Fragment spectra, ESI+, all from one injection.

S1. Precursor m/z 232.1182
strong (>30%): 140.0707 [C7H10NO2+] 111.0441 [C6H7O2+] 126.0551 [C6H8NO2+] 84.0446 [C4H6NO+] 98.0602 [C5H8NO+] 214.1069 [C10H16NO4+] 128.0706 [C6H10NO2+] 182.0811 [C9H12NO3+] 85.0285 [C4H5O2+] 83.0493 [C5H7O+] 170.0814 [C8H12NO3+] 138.0551 [C7H8NO2+]
medium (5-30%): 112.0759 [C6H10NO+] 129.0547 [C6H9O3+]
Interpretation: Composition C10H18NO5+; not identified further. tR 65 s.

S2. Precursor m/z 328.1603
strong (>30%): 87.0442 [C4H7O2+] 97.0286 [C5H5O2+] 85.0286 [C4H5O2+] 115.0391 [C5H7O3+] 111.0442 [C6H7O2+] 99.0442 [C5H7O2+] 169.0496 [C8H9O4+]
medium (5-30%): 129.0548 [C6H9O3+] 139.0392 [C7H7O3+] 75.0443 [C3H7O2+] 133.0497 [C5H9O4+] 127.0391 [C6H7O3+] 131.0705 [C6H11O3+] 211.0604 [C10H11O5+]
Interpretation: Ion C12H26NO9+, likely [M+NH4]+ of C12H22O9; structure open. Likely class: Organooxygen compounds. tR 67 s.

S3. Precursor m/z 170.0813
strong (>30%): 128.0707 [C6H10NO2+] 111.0441 [C6H7O2+] 83.0493 [C5H7O+] 84.0446 [C4H6NO+] 110.0602 [C6H8NO+] 138.0915
medium (5-30%): 170.0817 [C8H12NO3+ (precursor)] 152.0707 [C8H10NO2+] 82.0653 [C5H8N+] 86.0602 [C4H8NO+] 98.0601 [C5H8NO+] 124.0758 [C7H10NO+] 126.0551 [C6H8NO2+] 138.0551 [C7H8NO2+]
Interpretation: Composition C8H12NO3+; not identified further. Possibly formed in the source. tR 68 s.

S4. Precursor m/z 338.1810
strong (>30%): 160.0971 [C7H14NO3+] 306.1551 [C13H24NO7+] 144.1020 [C7H14NO2+] 320.1721 130.0865 [C6H12NO2+]
medium (5-30%): 88.0759 [C4H10NO+] 98.0602 [C5H8NO+] 146.0813 [C6H12NO3+] 85.0286 [C4H5O2+] 320.1188 321.1052 288.1446 [C13H22NO6+] 118.0865 [C5H12NO2+] 126.0559 [C6H8NO2+]
Interpretation: Composition C14H28NO8+; not identified further. Likely class: Organooxygen compounds. tR 69 s.

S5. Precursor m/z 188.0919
strong (>30%): 128.0707 [C6H10NO2+] 146.0813 [C6H12NO3+] 114.0551 [C5H8NO2+]
medium (5-30%): 156.0656 [C7H10NO3+] 84.0446 [C4H6NO+] 126.0551 [C6H8NO2+] 86.0602 [C4H8NO+] 111.0441 [C6H7O2+] 188.0922 [C8H14NO4+ (precursor)] 170.0814 [C8H12NO3+] 96.0444 [C5H6NO+] 83.0493 [C5H7O+] 110.0602 [C6H8NO+]
weak (<5%): 129.0547 [C6H9O3+]
Interpretation: Composition C8H14NO4+; not identified further. Likely class: Organooxygen compounds. Possibly formed in the source. tR 71 s.

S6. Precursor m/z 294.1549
strong (>30%): 126.0551 [C6H8NO2+] 262.1290 [C11H20NO6+] 170.0813 188.0920 [C8H14NO4+] 128.0707 [C6H10NO2+] 111.0442 [C6H7O2+] 244.1182 [C11H18NO5+] 157.0499 [C7H9O4+] 138.0551 [C7H8NO2+] 84.0446 [C4H6NO+]
medium (5-30%): 276.1247 144.0659 [C6H10NO3+] 83.0493 [C5H7O+] 110.0600 [C6H8NO+]
Interpretation: Ion C12H24NO7+, likely [M+H]+ of C12H23NO7; structure open. tR 72 s.

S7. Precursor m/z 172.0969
strong (>30%): 172.0971 [C8H14NO3+ (precursor)] 96.0445 [C5H6NO+] 113.0598 [C6H9O2+] 154.0864 [C8H12NO2+]
medium (5-30%): 148.9772 130.9666 112.0758 [C6H10NO+] 130.0864 [C6H12NO2+] 85.0650 [C5H9O+] 109.1014 98.0602 [C5H8NO+] 110.0602 [C6H8NO+] 95.0493 [C6H7O+] 107.9505
Interpretation: Composition C8H14NO3+; not identified further. tR 76 s.

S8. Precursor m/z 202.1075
strong (>30%): 84.0446 [C4H6NO+] 126.0551 [C6H8NO2+] 99.0442 [C5H7O2+] 111.0441 [C6H7O2+] 202.1076 [C9H16NO4+ (precursor)] 128.0708 [C6H10NO2+] 142.0864 [C7H12NO2+] 125.0598 [C7H9O2+] 83.0494 [C5H7O+] 170.0815 [C8H12NO3+] 110.0602 [C6H8NO+]
medium (5-30%): 142.0500 [C6H8NO3+] 75.0444 [C3H7O2+] 98.0602 [C5H8NO+]
Interpretation: Composition C9H16NO4+; not identified further. tR 77 s.

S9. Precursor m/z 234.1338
strong (>30%): 217.1075 [C10H17O5+] 173.0811 [C8H13O4+] 155.0705 [C8H11O3+]
medium (5-30%): 111.0442 [C6H7O2+] 99.0430 199.0965 [C10H15O4+] 125.0598 [C7H9O2+] 202.1074 [C9H16NO4+] 142.0864 83.0483 [C5H7O+] 129.0548 [C6H9O3+] 184.0972 [C9H14NO3+] 166.0865 [C9H12NO2+] 110.0602
Interpretation: Composition C10H20NO5+; not identified further. tR 84 s.

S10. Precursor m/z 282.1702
strong (>30%): 282.1706 [C15H24NO4+ (precursor)]
medium (5-30%): 107.0705 [C4H11O3+]
weak (<5%): 89.0599 264.1205 215.0553 265.1196 97.1014 [C7H13+] 197.0449 169.0495 [C8H9O4+] 113.0597 [C6H9O2+] 265.2530 83.0858 [C6H11+] 95.0857 [C7H11+] 264.1645
Interpretation: Composition C15H24NO4+; not identified further. tR 87 s.

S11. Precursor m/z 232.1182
strong (>30%): 140.0707 [C7H10NO2+] 98.0602 [C5H8NO+] 126.0551 [C6H8NO2+] 138.0551 [C7H8NO2+] 84.0446 [C4H6NO+] 182.0810 [C9H12NO3+]
medium (5-30%): 200.0921 [C9H14NO4+] 111.0442 [C6H7O2+] 110.0603 [C6H8NO+] 128.0707 [C6H10NO2+] 214.1070 [C10H16NO4+] 99.0440 [C5H7O2+] 208.9550 85.0286 [C4H5O2+]
Interpretation: Composition C10H18NO5+; not identified further. tR 88 s.

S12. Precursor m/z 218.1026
strong (>30%): 126.0551 [C6H8NO2+] 158.0814 [C7H12NO3+] 111.0442 [C6H7O2+] 129.0547 [C6H9O3+] 101.0598 [C5H9O2+] 98.0601 [C5H8NO+] 174.0844 144.0656 [C6H10NO3+] 156.0744 147.0653 [C6H11O4+] 168.0657 [C8H10NO3+]
medium (5-30%): 138.0551 [C7H8NO2+] 84.0446 [C4H6NO+] 186.0763 [C8H12NO4+]
Interpretation: Composition C9H16NO5+; not identified further. tR 92 s.

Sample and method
Source given for the study: environmental samples
Instrument: Q Exactive
Preparation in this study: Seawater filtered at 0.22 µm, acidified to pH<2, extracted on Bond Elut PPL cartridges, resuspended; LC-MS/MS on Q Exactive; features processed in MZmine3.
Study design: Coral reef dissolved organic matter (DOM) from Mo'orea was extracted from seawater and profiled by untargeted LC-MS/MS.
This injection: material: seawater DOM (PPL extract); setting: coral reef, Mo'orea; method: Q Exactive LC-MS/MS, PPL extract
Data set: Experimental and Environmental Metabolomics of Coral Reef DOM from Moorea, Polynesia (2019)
